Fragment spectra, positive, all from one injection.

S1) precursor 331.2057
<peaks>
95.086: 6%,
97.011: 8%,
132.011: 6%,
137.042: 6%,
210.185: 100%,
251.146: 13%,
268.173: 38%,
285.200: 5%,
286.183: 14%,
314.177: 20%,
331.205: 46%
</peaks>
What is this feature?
Ion formula C16H31N2O3S+; adduct and structure open. Class: Carboxylic acids and derivatives. Confidence 0.96. Elutes at 189 s.
Annotated peaks: 331.205: C16H31N2O3S+ precursor; 314.177: C16H28NO3S+ loss of NH3; 286.183: C15H28NO2S+ loss of CH3NO; 285.200: C15H29N2OS+ loss of CH2O2; 268.173: C15H26NOS+ loss of CH5NO2; 251.146: C15H23OS+ loss of CH8N2O2; 210.185: C13H24NO+; 137.042: C8H9S+; 132.011: C4H6NO2S+; 97.011: C5H5S+; 95.086: C7H11+

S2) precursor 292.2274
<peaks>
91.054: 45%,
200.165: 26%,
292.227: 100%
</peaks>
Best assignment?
Likely formula C18H29NO2 ([M+H]+, ion C18H30NO2+). Confidence 0.91. Elutes at 178 s.
Annotated peaks: 292.227: C18H30NO2+ precursor; 200.165: C11H22NO2+ loss of C7H8; 91.054: C7H7+

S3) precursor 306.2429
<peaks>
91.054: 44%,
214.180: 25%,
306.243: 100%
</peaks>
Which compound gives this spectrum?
Ion formula C19H32NO2+; adduct and structure open. Confidence 1.00. Elutes at 197 s.
Annotated peaks: 306.243: C19H32NO2+ precursor; 214.180: C12H24NO2+ loss of C7H8; 91.054: C7H7+

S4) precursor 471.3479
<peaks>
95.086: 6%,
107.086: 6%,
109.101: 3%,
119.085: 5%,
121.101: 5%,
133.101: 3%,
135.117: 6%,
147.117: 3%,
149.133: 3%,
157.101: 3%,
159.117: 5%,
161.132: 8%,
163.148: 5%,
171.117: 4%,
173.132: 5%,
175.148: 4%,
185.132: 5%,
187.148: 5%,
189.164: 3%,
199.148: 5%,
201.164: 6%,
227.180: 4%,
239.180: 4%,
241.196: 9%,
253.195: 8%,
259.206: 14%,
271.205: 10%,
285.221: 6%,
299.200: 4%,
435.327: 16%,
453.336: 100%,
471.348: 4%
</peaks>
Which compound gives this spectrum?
Level 3: related to the [M+H-2H2O]+ ion of trihydroxycholestanoic acid, CC(CCCC(C)C1CCC2C3C(O)CC4CC(O)CCC4(C)C3CC(O)C12C)C(=O)O, with +C3H4O (+56.0262 Da). That gives C30H47O4+. The formula is firmer than the structure. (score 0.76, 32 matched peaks). Elutes at 302 s.
Annotated peaks: 471.348: C30H47O4+ precursor; 453.336: C30H45O3+ loss of H2O; 435.327: C30H43O2+ loss of 2 H2O; 285.221: C20H29O+; 271.205: C19H27O+; 253.195: C19H25+; 241.196: C18H25+; 239.180: C18H23+; 227.180: C17H23+; 201.164: C15H21+; 199.148: C15H19+; 187.148: C14H19+; 185.132: C14H17+; 175.148: C13H19+; 173.132: C13H17+; 171.117: C13H15+; 161.132: C12H17+; 159.117: C12H15+; 157.101: C12H13+; 149.133: C11H17+; 147.117: C11H15+; 135.117: C10H15+; 133.101: C10H13+; 121.101: C9H13+; 119.085: C9H11+; 109.101: C8H13+; 107.086: C8H11+; 95.086: C7H11+

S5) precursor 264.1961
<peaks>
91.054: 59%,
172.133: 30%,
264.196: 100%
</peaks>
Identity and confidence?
Likely formula C16H26NO2 ([M]+, ion C16H26NO2+). Confidence 0.93. Elutes at 137 s.
Chance of each structure: COC(=O)CCCCC[N+](C)(C)Cc1ccccc1 as [M]+ (in silico), p=0.21; methyl 6-[benzyl(ethyl)amino]hexanoate, CCN(CCCCCC(=O)OC)Cc1ccccc1 as [M+H]+, p=0.09; not listed, p=0.70
Annotated peaks: 264.196: C16H26NO2+ precursor; 172.133: C9H18NO2+ loss of C7H8; 91.054: C7H7+

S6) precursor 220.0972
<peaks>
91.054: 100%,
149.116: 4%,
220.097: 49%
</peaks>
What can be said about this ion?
Ion formula C12H14NO3+; adduct and structure open. Confidence 0.96. Elutes at 71 s.
Annotated peaks: 220.097: C12H14NO3+ precursor; 91.054: C7H7+

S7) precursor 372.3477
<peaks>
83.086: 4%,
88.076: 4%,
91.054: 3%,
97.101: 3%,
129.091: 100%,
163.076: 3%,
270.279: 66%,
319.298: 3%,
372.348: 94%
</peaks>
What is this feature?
Ion formula probably C22H46NO3+. Confidence 0.78. Elutes at 316 s.
Annotated peaks: 372.348: C22H46NO3+ precursor; 270.279: C17H36NO+; 129.091: C7H13O2+; 88.076: C4H10NO+; 83.086: C6H11+

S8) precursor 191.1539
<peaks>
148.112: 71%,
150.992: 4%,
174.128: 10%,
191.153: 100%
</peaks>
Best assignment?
Likely formula C12H18N2 ([M+H]+, ion C12H19N2+). Confidence 0.96. Elutes at 90 s.
Chance of each structure for C12H18N2 [M+H]+: 1-(2,3-dimethylphenyl)piperazine, Cc1cccc(N2CCNCC2)c1C, p=0.08; 1-(3,4-dimethylphenyl)piperazine, Cc1ccc(N2CCNCC2)cc1C, p=0.06; 1-(3,5-dimethylphenyl)piperazine, Cc1cc(C)cc(N2CCNCC2)c1, p=0.05; not listed, p=0.81
Annotated peaks: 191.153: C12H19N2+ precursor; 174.128: C12H16N+ loss of NH3; 148.112: C10H14N+ loss of C2H5N

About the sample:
Species: Cucumis melo
Mass spectrometer: Q Exactive
Sample metadata: time: 5 days; material: root, end section
Project: bacterized roots
